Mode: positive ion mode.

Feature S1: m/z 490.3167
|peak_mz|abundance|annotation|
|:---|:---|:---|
|79.054|6|C6H7+|
|81.070|8|C6H9+|
|82.065|7|C5H8N+|
|91.054|9|C7H7+|
|93.070|17|C7H9+|
|95.049|12|C6H7O+|
|99.044|4||
|100.049|3||
|105.070|6|C8H9+|
|107.049|4|C7H7O+|
|107.086|4|C8H11+|
|108.081|5|C7H10N+|
|110.097|100|C7H12N+|
|119.085|5|C9H11+|
|121.101|4|C9H13+|
|123.080|4|C8H11O+|
|151.076|4|C9H11O2+|
|157.010|4||
|290.337|4||
|344.872|4||
|416.317|6|C26H42NO3+ (loss of C2H2O3)|
|472.306|30|C28H42NO5+ (loss of H2O)|
|490.318|69|precursor|
Result: Ion formula C28H44NO6+; adduct and structure open. Confidence 1.00. Retention 429 s.

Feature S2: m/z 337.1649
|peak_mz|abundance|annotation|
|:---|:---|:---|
|81.070|12|C6H9+|
|91.054|13|C7H7+|
|93.070|12|C7H9+|
|97.028|26|C5H5O2+|
|107.086|14|C8H11+|
|119.086|12|C9H11+|
|121.065|12|C8H9O+|
|123.080|12|C8H11O+|
|131.086|13|C10H11+|
|133.101|13|C10H13+|
|145.101|12|C11H13+|
|151.076|37|C9H11O2+|
|157.102|13|C12H13+|
|171.118|15|C13H15+|
|173.133|13|C13H17+|
|175.112|19|C12H15O+|
|185.096|12|C13H13O+|
|189.128|21|C13H17O+|
|207.138|26|C13H19O2+|
|213.128|12|C15H17O+|
|217.123|13|C14H17O2+|
|235.133|100|C14H19O3+|
|245.154|12|C16H21O2+ (loss of C2H4O4)|
|259.132|14|C16H19O3+ (loss of C2H6O3)|
|273.149|13|C17H21O3+ (loss of CH2O2 + H2O)|
|305.173|13||
|319.154|18|C18H23O5+ (loss of H2O)|
|319.191|16||
Result: Ion formula C18H25O6+; adduct and structure open. Confidence 1.00. Retention 432 s.

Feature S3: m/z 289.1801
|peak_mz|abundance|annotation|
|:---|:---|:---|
|85.065|14|C5H9O+|
|119.086|11|C9H11+|
|135.081|17|C9H11O+|
|143.086|10|C11H11+|
|145.102|10|C11H13+|
|147.080|11|C10H11O+|
|149.096|9|C10H13O+|
|159.117|9|C12H15+|
|161.097|10|C11H13O+|
|171.117|15|C13H15+|
|173.096|15|C12H13O+|
|175.076|12|C11H11O2+|
|175.112|9|C12H15O+|
|185.133|18|C14H17+|
|187.112|22|C13H15O+|
|189.128|18|C13H17O+|
|201.127|13|C14H17O+ (loss of C4H8O2)|
|203.143|10|C14H19O+ (loss of C4H6O2)|
|205.123|12|C13H17O2+ (loss of C5H8O)|
|211.149|9|C16H19+ (loss of C2H6O3)|
|213.128|25|C15H17O+ (loss of C3H8O2)|
|219.138|17|C14H19O2+ (loss of C4H6O)|
|229.159|18|C16H21O+ (loss of C2H4O2)|
|231.138|100|C15H19O2+ (loss of C3H6O)|
|243.175|10|C17H23O+ (loss of CH2O2)|
|253.159|9|C18H21O+ (loss of 2 H2O)|
|271.169|42|C18H23O2+ (loss of H2O)|
|289.180|92|precursor|
Result: Ion formula C18H25O3+; adduct and structure open. Confidence 1.00. Retention 433 s.

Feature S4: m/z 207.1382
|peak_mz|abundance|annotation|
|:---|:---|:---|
|85.029|29|C4H5O2+|
|91.054|26|C7H7+|
|105.070|61|C8H9+|
|107.086|34|C8H11+|
|109.065|23|C7H9O+ (loss of C6H10O)|
|109.101|22|C8H13+ (loss of C5H6O2)|
|119.086|87|C9H11+ (loss of C4H8O2)|
|121.101|38|C9H13+ (loss of C4H6O2)|
|123.080|26|C8H11O+ (loss of C5H8O)|
|123.117|26|C9H15+ (loss of C4H4O2)|
|131.086|23|C10H11+ (loss of C3H8O2)|
|133.101|33|C10H13+ (loss of C3H6O2)|
|139.112|27|C9H15O+ (loss of C4H4O)|
|143.085|21|C11H11+ (loss of C2H8O2)|
|145.101|27|C11H13+ (loss of C2H6O2)|
|147.081|66|C10H11O+ (loss of C3H8O)|
|147.117|93|C11H15+ (loss of C2H4O2)|
|149.096|29|C10H13O+ (loss of C3H6O)|
|151.076|27|C9H11O2+ (loss of C4H8)|
|156.094|28|C12H12+•|
|161.097|34|C11H13O+ (loss of C2H6O)|
|161.133|31|C12H17+ (loss of CH2O2)|
|165.128|25|C11H17O+ (loss of C2H2O)|
|171.117|25|C13H15+ (loss of 2 H2O)|
|174.104|22|C12H14O+•|
|189.091|23||
|189.127|100|C13H17O+ (loss of H2O)|
|207.138|98|precursor|
Result: Ion formula C13H19O2+; adduct and structure open. Confidence 1.00. Retention 434 s.

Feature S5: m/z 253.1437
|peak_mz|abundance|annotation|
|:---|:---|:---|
|93.070|18|C7H9+|
|95.086|11|C7H11+|
|105.070|16|C8H9+|
|107.086|19|C8H11+|
|109.065|17|C7H9O+|
|109.101|13|C8H13+|
|111.081|25|C7H11O+|
|115.076|11|C6H11O2+|
|119.086|21|C9H11+|
|123.081|11|C8H11O+|
|133.101|25|C10H13+|
|135.081|12|C9H11O+|
|137.060|31|C8H9O2+|
|137.096|14|C9H13O+|
|138.068|19|C8H10O2+•|
|139.075|21|C8H11O2+|
|147.117|15|C11H15+|
|151.112|16|C10H15O+|
|161.096|47|C11H13O+ (loss of C3H8O3)|
|163.076|25|C10H11O2+ (loss of C4H10O2)|
|175.112|23|C12H15O+ (loss of C2H6O3)|
|179.107|49|C11H15O2+ (loss of C3H6O2)|
|193.123|21|C12H17O2+ (loss of C2H4O2)|
|195.102|39|C11H15O3+ (loss of C3H6O)|
|207.138|12|C13H19O2+ (loss of CH2O2)|
|221.118|36|C13H17O3+ (loss of CH4O)|
|235.133|15|C14H19O3+ (loss of H2O)|
|253.144|100|precursor|
Result: Ion formula C14H21O4+; adduct and structure open. Confidence 1.00. Retention 435 s.

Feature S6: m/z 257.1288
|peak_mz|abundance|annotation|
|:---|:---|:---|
|119.086|4|C9H11+|
|123.081|3|C8H11O+|
|165.091|3|C10H13O2+ (loss of C5H4N2)|
|169.089|5||
|179.107|5|C11H15O2+ (loss of C4H2N2)|
|183.092|3|C12H11N2+ (loss of C3H6O2)|
|184.076|4|C12H10NO+ (loss of C3H7NO)|
|184.112|11|C13H14N+ (loss of C2H3NO2)|
|186.115|3||
|197.083|11|C13H11NO+•|
|200.094|19|C12H12N2O+•|
|201.103|4|C12H13N2O+ (loss of C3H4O)|
|201.139|12|C13H17N2+ (loss of C2O2)|
|211.087|6|C13H11N2O+ (loss of C2H6O)|
|212.107|26|C14H14NO+ (loss of CH3NO)|
|213.066|7|C12H9N2O2+ (loss of C3H8)|
|213.102|5|C13H13N2O+ (loss of C2H4O)|
|214.107|6||
|224.095|4||
|227.082|7|C13H11N2O2+ (loss of C2H6)|
|228.089|55|C13H12N2O2+•|
|229.098|56|C13H13N2O2+ (loss of C2H4)|
|229.134|77|C14H17N2O+ (loss of CO)|
|239.119|7|C15H15N2O+ (loss of H2O)|
|240.102|8|C15H14NO2+ (loss of NH3)|
|241.098|15|C14H13N2O2+ (loss of CH4)|
|242.105|75|C14H14N2O2+•|
|257.129|100|precursor|
Result: Ion formula C15H17N2O2+; adduct and structure open. Confidence 1.00. Retention 438 s.

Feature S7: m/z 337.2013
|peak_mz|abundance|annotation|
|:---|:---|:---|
|97.029|27|C5H5O2+|
|109.065|17|C7H9O+|
|119.085|18|C9H11+|
|123.080|17|C8H11O+|
|131.086|14|C10H11+|
|133.101|20|C10H13+|
|135.081|13|C9H11O+|
|143.107|98|C8H15O2+|
|145.101|16|C11H13+|
|151.076|40|C9H11O2+|
|157.101|19|C12H13+|
|159.081|13|C11H11O+|
|161.096|17|C11H13O+|
|171.117|20|C13H15+|
|175.112|15|C12H15O+|
|185.133|15|C14H17+|
|189.127|19|C13H17O+|
|199.112|13||
|207.138|28|C13H19O2+|
|213.128|14||
|217.122|19|C14H17O2+|
|235.133|100|C14H19O3+|
|245.154|16|C16H21O2+ (loss of C3H8O3)|
|259.133|16|C16H19O3+ (loss of C3H10O2)|
|301.180|13|C19H25O3+ (loss of 2 H2O)|
|319.153|28||
|319.192|15||
|337.201|81|precursor|
Result: Ion formula C19H29O5+; adduct and structure open. Confidence 1.00. Retention 440 s.

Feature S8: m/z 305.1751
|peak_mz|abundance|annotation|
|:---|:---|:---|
|105.070|7|C8H9+|
|107.086|9|C8H11+|
|109.065|14|C7H9O+|
|119.085|7|C9H11+|
|137.060|8|C8H9O2+|
|143.086|7|C11H11+|
|145.101|9|C11H13+|
|149.097|7|C10H13O+|
|151.076|6|C9H11O2+|
|157.101|8|C12H13+|
|159.117|12|C12H15+|
|171.117|9|C13H15+|
|173.096|100|C12H13O+|
|185.133|9|C14H17+|
|187.112|8|C13H15O+|
|189.091|7|C12H13O2+|
|199.111|9|C14H15O+|
|201.128|12|C14H17O+|
|227.143|8|C16H19O+ (loss of C2H6O3)|
|231.102|8|C14H15O3+ (loss of C4H10O)|
|241.159|7|C17H21O+ (loss of CH2O2 + H2O)|
|245.117|7|C15H17O3+ (loss of C3H8O)|
|245.154|16|C16H21O2+ (loss of C2H4O2)|
|259.169|10|C17H23O2+ (loss of CH2O2)|
|263.164|7|C16H23O3+ (loss of C2H2O)|
|287.129|7||
|287.164|16|C18H23O3+ (loss of H2O)|
|305.175|29|precursor|
Result: Ion formula C18H25O4+; adduct and structure open. Confidence 1.00. Retention 443 s.

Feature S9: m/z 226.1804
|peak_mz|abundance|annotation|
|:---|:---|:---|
|79.055|9|C6H7+|
|81.070|27|C6H9+|
|83.086|16|C6H11+|
|91.054|3|C7H7+|
|93.070|14|C7H9+|
|95.086|19|C7H11+|
|96.081|4|C6H10N+|
|97.065|5|C6H9O+|
|97.101|11|C7H13+|
|107.086|23|C8H11+|
|109.101|5|C8H13+|
|110.097|5|C7H12N+|
|111.080|5|C7H11O+|
|121.101|20|C9H13+|
|123.117|3|C9H15+|
|124.112|9|C8H14N+|
|125.096|3|C8H13O+|
|131.086|7|C10H11+ (loss of C3H13NO2)|
|135.117|7|C10H15+ (loss of C3H9NO2)|
|138.128|6|C9H16N+ (loss of C4H8O2)|
|163.148|30|C12H19+ (loss of CH5NO2)|
|173.133|10|C13H17+ (loss of 2 H2O + NH3)|
|180.175|100|C12H22N+ (loss of CH2O2)|
|181.159|8|C12H21O+ (loss of CH3NO)|
|190.159|5|C13H20N+ (loss of 2 H2O)|
|198.185|3||
|208.170|19|C13H22NO+ (loss of H2O)|
|226.180|80|precursor|
Result: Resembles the [M+H-H2O]+ spectrum of Brassylic acid (O=C(O)CCCCCCCCCCCC(=O)O, m/z 227.1642); the precursor differs by +HN -O. (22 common, 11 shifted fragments) That gives C13H24NO2+. Most simply O replaced by NH (such as acid to amide), position undetermined. Treat the relationship as a lead only. Retention 444 s.

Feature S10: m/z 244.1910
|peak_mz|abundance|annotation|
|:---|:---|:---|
|79.054|3||
|81.070|9|C6H9+|
|83.086|5|C6H11+|
|93.070|5|C7H9+|
|95.086|7|C7H11+|
|97.101|4||
|107.086|8|C8H11+|
|110.097|2||
|111.081|2||
|121.101|7|C9H13+|
|124.112|3||
|131.086|3||
|135.117|3||
|138.128|2||
|163.148|15|C12H19+ (loss of CH7NO3)|
|173.133|5|C13H17+ (loss of H9NO3)|
|180.175|45|C12H22N+ (loss of CH2O2 + H2O)|
|181.159|4|C12H21O+ (loss of CH5NO2)|
|190.159|2||
|198.185|3||
|208.170|18|C13H22NO+ (loss of 2 H2O)|
|226.180|100|C13H24NO2+ (loss of H2O)|
Result: Likely formula C13H25NO3 ([M+H]+, ion C13H26NO3+). Confidence 0.99. Retention 444 s.
Structure candidates for C13H25NO3 [M+H]+, most likely first: 0.21 13-amino-13-oxotridecanoic acid, NC(=O)CCCCCCCCCCCC(=O)O (in silico) | 0.79 something else

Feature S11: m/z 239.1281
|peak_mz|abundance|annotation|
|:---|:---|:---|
|81.070|6|C6H9+|
|83.086|7|C6H11+|
|89.060|6|C4H9O2+|
|91.054|5|C7H7+|
|93.070|5|C7H9+|
|95.049|8|C6H7O+|
|95.086|5|C7H11+|
|105.034|100|C7H5O+|
|105.070|7|C8H9+|
|107.086|11|C8H11+|
|109.065|6|C7H9O+|
|109.101|11|C8H13+|
|111.081|8|C7H11O+|
|119.086|8|C9H11+|
|133.101|12|C10H13+|
|135.080|6|C9H11O+|
|137.096|6|C9H13O+|
|151.112|9|C10H15O+ (loss of C3H4O3)|
|161.096|15|C11H13O+ (loss of C2H6O3)|
|163.076|74|C10H11O2+ (loss of C3H8O2)|
|165.092|5|C10H13O2+ (loss of C3H6O2)|
|179.107|20|C11H15O2+ (loss of C2H4O2)|
|181.086|7|C10H13O3+ (loss of C3H6O)|
|193.123|6|C12H17O2+ (loss of CH2O2)|
|197.117|5|C11H17O3+ (loss of C2H2O)|
|207.102|8|C12H15O3+ (loss of CH4O)|
|221.118|7|C13H17O3+ (loss of H2O)|
|239.127|11|precursor|
Result: Likely formula C13H18O4 ([M+H]+, ion C13H19O4+). Confidence 0.98. Retention 450 s.

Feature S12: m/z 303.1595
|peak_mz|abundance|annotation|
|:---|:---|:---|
|81.070|10|C6H9+|
|105.070|11|C8H9+|
|109.065|11|C7H9O+|
|121.101|13|C9H13+|
|133.101|12|C10H13+|
|143.086|11|C11H11+|
|147.081|12|C10H11O+|
|151.039|11|C8H7O3+|
|157.102|15|C12H13+|
|158.191|12||
|159.081|13|C11H11O+|
|159.117|12|C12H15+|
|159.194|17||
|169.101|11|C13H13+|
|171.117|11|C13H15+|
|173.097|11|C12H13O+|
|183.117|12|C14H15+|
|187.075|31|C12H11O2+|
|197.133|16|C15H17+|
|225.128|18|C16H17O+ (loss of C2H6O3)|
|243.138|30|C16H19O2+ (loss of C2H4O2)|
|247.097|52|C14H15O4+ (loss of C4H8)|
|254.147|52||
|257.154|14|C17H21O2+ (loss of CH2O2)|
|267.139|24|C18H19O2+ (loss of 2 H2O)|
|285.149|100|C18H21O3+ (loss of H2O)|
|285.185|15||
|303.160|59|precursor|
Result: Ion formula C18H23O4+; adduct and structure open. Confidence 1.00. Retention 455 s.

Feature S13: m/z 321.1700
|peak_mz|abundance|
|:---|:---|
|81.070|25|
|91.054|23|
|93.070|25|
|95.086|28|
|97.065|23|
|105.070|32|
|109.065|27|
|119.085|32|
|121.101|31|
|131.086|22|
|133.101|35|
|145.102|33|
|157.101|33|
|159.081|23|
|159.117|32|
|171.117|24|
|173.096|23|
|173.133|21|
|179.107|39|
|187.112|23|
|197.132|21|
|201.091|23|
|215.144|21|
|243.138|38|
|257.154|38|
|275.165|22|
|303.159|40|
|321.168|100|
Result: No annotation. Retention 456 s.

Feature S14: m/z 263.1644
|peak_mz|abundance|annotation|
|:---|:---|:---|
|81.070|4|C6H9+|
|91.054|3|C7H7+|
|95.049|3|C6H7O+|
|105.070|5|C8H9+|
|107.086|3|C8H11+|
|109.065|3|C7H9O+|
|119.086|11|C9H11+|
|133.101|8|C10H13+|
|135.081|5|C9H11O+|
|143.086|5|C11H11+|
|145.101|3|C11H13+|
|147.081|14|C10H11O+|
|157.101|7|C12H13+|
|159.117|9|C12H15+|
|161.096|12|C11H13O+|
|163.076|4|C10H11O2+|
|175.112|3|C12H15O+ (loss of C4H8O2)|
|175.148|3|C13H19+ (loss of C3H4O3)|
|185.133|6|C14H17+ (loss of C2H6O3)|
|189.091|9|C12H13O2+ (loss of C4H10O)|
|199.148|3|C15H19+ (loss of CH2O2 + H2O)|
|203.143|9|C14H19O+ (loss of C2H4O2)|
|207.102|7|C12H15O3+ (loss of C4H8)|
|217.159|3|C15H21O+ (loss of CH2O2)|
|227.144|3|C16H19O+ (loss of 2 H2O)|
|245.117|3||
|245.154|7|C16H21O2+ (loss of H2O)|
|263.164|100|precursor|
Result: Ion formula C16H23O3+; adduct and structure open. Confidence 1.00. Retention 456 s.

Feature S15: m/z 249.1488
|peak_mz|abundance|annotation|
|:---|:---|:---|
|91.054|9|C7H7+|
|93.070|8|C7H9+|
|95.049|100|C6H7O+|
|105.070|13|C8H9+|
|107.086|11|C8H11+|
|111.081|16|C7H11O+|
|119.086|20|C9H11+|
|133.101|12|C10H13+|
|143.086|11|C11H11+|
|145.101|14|C11H13+|
|147.080|14|C10H11O+|
|147.117|8|C11H15+|
|153.092|8|C9H13O2+ (loss of C6H8O)|
|161.097|16|C11H13O+ (loss of C4H8O2)|
|161.133|13|C12H17+ (loss of C3H4O3)|
|165.092|8|C10H13O2+ (loss of C5H8O)|
|171.117|10|C13H15+ (loss of C2H6O3)|
|175.076|11|C11H11O2+ (loss of C4H10O)|
|175.111|9|C12H15O+ (loss of C3H6O2)|
|185.133|11|C14H17+ (loss of CH2O2 + H2O)|
|189.091|14|C12H13O2+ (loss of C3H8O)|
|189.127|22|C13H17O+ (loss of C2H4O2)|
|203.107|8|C13H15O2+ (loss of C2H6O)|
|203.144|17|C14H19O+ (loss of CH2O2)|
|213.128|9|C15H17O+ (loss of 2 H2O)|
|231.102|10||
|231.138|21|C15H19O2+ (loss of H2O)|
|249.149|51|precursor|
Result: Likely formula C15H20O3 ([M+H]+, ion C15H21O3+). Confidence 0.80. Retention 458 s.

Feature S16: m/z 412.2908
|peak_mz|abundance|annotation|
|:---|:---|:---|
|83.086|3||
|85.065|3||
|87.044|28|C4H7O2+|
|89.060|13|C4H9O2+|
|91.054|2||
|97.065|3||
|105.070|3||
|117.091|5|C6H13O2+|
|131.070|5|C6H11O3+|
|133.086|10|C6H13O3+|
|145.086|100|C7H13O3+|
|172.206|2||
|173.133|2||
|183.138|6|C11H19O2+|
|201.149|12|C11H21O3+|
|203.127|3||
|239.149|7|C10H23O6+|
|317.139|2||
|317.174|2||
|349.166|3||
Result: Likely formula C19H38O8 ([M+NH4]+, ion C19H42NO8+). Confidence 0.90. Retention 462 s.

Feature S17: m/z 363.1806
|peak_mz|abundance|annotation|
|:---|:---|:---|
|81.070|65|C6H9+|
|91.054|87|C7H7+|
|93.070|46|C7H9+|
|95.049|47|C6H7O+|
|95.086|66|C7H11+|
|97.065|59|C6H9O+|
|105.070|77|C8H9+|
|109.065|46|C7H9O+|
|119.086|100|C9H11+|
|133.102|50|C10H13+|
|135.081|63|C9H11O+|
|143.085|55|C11H11+|
|145.101|63|C11H13+|
|157.101|84|C12H13+|
|159.081|52|C11H11O+|
|159.117|70|C12H15+|
|161.096|58|C11H13O+|
|169.101|56|C13H13+|
|173.096|54|C12H13O+|
|187.112|61|C13H15O+|
|215.107|66|C14H15O2+|
|257.152|47||
|267.136|51||
|285.148|63|C18H21O3+ (loss of C2H6O3)|
|299.165|70|C19H23O3+ (loss of CH2O2 + H2O)|
|327.160|47|C20H23O4+ (loss of 2 H2O)|
|345.169|88|C20H25O5+ (loss of H2O)|
|363.181|63|precursor|
Result: Likely formula C20H26O6 ([M+H]+, ion C20H27O6+). Confidence 0.83. Retention 464 s.

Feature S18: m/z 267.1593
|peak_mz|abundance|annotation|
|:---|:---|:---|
|93.070|14|C7H9+|
|95.086|12|C7H11+|
|97.065|30|C6H9O+|
|105.070|10|C8H9+|
|109.101|14|C8H13+|
|119.086|13|C9H11+|
|123.081|21|C8H11O+|
|129.091|11||
|133.101|12|C10H13+|
|137.096|12|C9H13O+|
|139.076|13|C8H11O2+|
|151.076|19|C9H11O2+|
|151.112|20|C10H15O+|
|161.096|12|C11H13O+|
|161.133|11|C12H17+|
|165.091|18|C10H13O2+|
|165.128|10|C11H17O+|
|171.117|12||
|175.112|14|C12H15O+ (loss of C3H8O3)|
|189.128|27|C13H17O+ (loss of C2H6O3)|
|193.123|48|C12H17O2+ (loss of C3H6O2)|
|199.112|12||
|207.138|94|C13H19O2+ (loss of C2H4O2)|
|217.123|50|C14H17O2+ (loss of CH6O2)|
|221.154|11||
|235.133|100|C14H19O3+ (loss of CH4O)|
|249.149|11|C15H21O3+ (loss of H2O)|
|267.159|86|precursor|
Result: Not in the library, but it fragments like Methyl jasmonate (CCC=CCC1C(=O)CCC1CC(=O)OC) offset by +42.0106 = +C2H2O. (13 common, 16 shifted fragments) So [M+H]+ of C15H22O4. The link is tentative. Retention 467 s.

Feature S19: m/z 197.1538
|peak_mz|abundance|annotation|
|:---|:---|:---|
|81.070|28|C6H9+|
|83.086|22|C6H11+|
|93.070|5|C7H9+|
|95.086|61|C7H11+|
|97.065|3||
|97.101|5|C7H13+|
|99.081|4||
|105.070|4||
|107.086|5|C8H11+ (loss of C4H10O2)|
|109.065|3||
|109.101|15|C8H13+ (loss of C4H8O2)|
|111.081|4||
|119.086|5|C9H11+ (loss of C3H10O2)|
|121.102|4||
|123.081|23|C8H11O+ (loss of C4H10O)|
|133.102|6|C10H13+ (loss of C2H8O2)|
|135.117|6|C10H15+ (loss of C2H6O2)|
|137.060|3||
|137.097|7|C9H13O+ (loss of C3H8O)|
|137.133|100|C10H17+ (loss of C2H4O2)|
|141.091|29|C8H13O2+ (loss of C4H8)|
|151.148|6|C11H19+ (loss of CH2O2)|
|155.143|56|C10H19O+ (loss of C2H2O)|
|161.096|4||
|165.091|3||
|169.159|4||
|179.107|9||
|197.154|11|precursor|
Result: Ion formula C12H21O2+; adduct and structure open. Confidence 1.00. Retention 468 s.

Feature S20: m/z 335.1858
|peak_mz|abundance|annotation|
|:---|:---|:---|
|91.054|49|C7H7+|
|95.086|63|C7H11+|
|105.070|53|C8H9+|
|107.086|64|C8H11+|
|109.065|62|C7H9O+|
|119.086|59|C9H11+|
|121.102|55|C9H13+|
|133.102|51|C10H13+|
|143.085|54|C11H11+|
|143.118|54||
|145.101|77|C11H13+|
|147.081|54|C10H11O+|
|157.102|50|C12H13+|
|159.081|50|C11H11O+|
|159.117|63|C12H15+|
|171.117|56|C13H15+|
|173.097|53|C12H13O+|
|173.133|62|C13H17+|
|197.132|49|C15H17+|
|211.148|56|C16H19+|
|243.138|59|C16H19O2+ (loss of C3H8O3)|
|257.154|53|C17H21O2+ (loss of C2H6O3)|
|271.170|66|C18H23O2+ (loss of CH2O2 + H2O)|
|275.164|52|C17H23O3+ (loss of C2H4O2)|
|289.180|60|C18H25O3+ (loss of CH2O2)|
|299.165|49|C19H23O3+ (loss of 2 H2O)|
|317.175|69|C19H25O4+ (loss of H2O)|
|335.183|100|precursor|
Result: Ion formula C19H27O5+; adduct and structure open. Confidence 1.00. Retention 469 s.

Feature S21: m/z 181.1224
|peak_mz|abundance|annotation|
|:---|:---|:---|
|79.054|2|C6H7+|
|81.070|2|C6H9+|
|91.054|1|C7H7+ (loss of C4H10O2)|
|93.070|6|C7H9+ (loss of C4H8O2)|
|95.086|7|C7H11+ (loss of C4H6O2)|
|105.070|1|C8H9+ (loss of C3H8O2)|
|107.086|16|C8H11+ (loss of C3H6O2)|
|109.101|1|C8H13+ (loss of C3H4O2)|
|119.086|2|C9H11+ (loss of C2H6O2)|
|121.065|2|C8H9O+ (loss of C3H8O)|
|121.101|9|C9H13+ (loss of C2H4O2)|
|123.080|2|C8H11O+ (loss of C3H6O)|
|125.060|2|C7H9O2+ (loss of C4H8)|
|135.081|1||
|135.117|30|C10H15+ (loss of CH2O2)|
|137.133|1|C10H17+ (loss of CO2)|
|139.075|5|C8H11O2+ (loss of C3H6)|
|145.101|9|C11H13+ (loss of 2 H2O)|
|153.127|1|C10H17O+ (loss of CO)|
|163.112|23|C11H15O+ (loss of H2O)|
|181.122|100|precursor|
Result: Dihydroactinidiolide, C11H16O2, [M+H]+, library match (level 2). SMILES CC1(C)CCCC2(C)OC(=O)C=C12. Retention 469 s.

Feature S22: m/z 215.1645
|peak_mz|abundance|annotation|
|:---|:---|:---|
|81.070|10|C6H9+|
|83.086|7|C6H11+|
|95.086|23|C7H11+|
|97.101|2||
|109.101|4|C8H13+|
|113.096|3||
|123.081|9||
|127.076|3||
|137.133|71|C10H17+ (loss of C2H6O3)|
|139.112|3||
|141.091|11|C8H13O2+ (loss of C4H10O)|
|151.148|7|C11H19+ (loss of CH2O2 + H2O)|
|155.143|100|C10H19O+ (loss of C2H4O2)|
|169.159|17|C11H21O+ (loss of CH2O2)|
|197.154|39|C12H21O2+ (loss of H2O)|
Result: Likely formula C12H22O3 ([M+H]+, ion C12H23O3+). Confidence 0.97. Retention 471 s.

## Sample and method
Source given for the study: environmental samples
MS platform: Q Exactive
Material: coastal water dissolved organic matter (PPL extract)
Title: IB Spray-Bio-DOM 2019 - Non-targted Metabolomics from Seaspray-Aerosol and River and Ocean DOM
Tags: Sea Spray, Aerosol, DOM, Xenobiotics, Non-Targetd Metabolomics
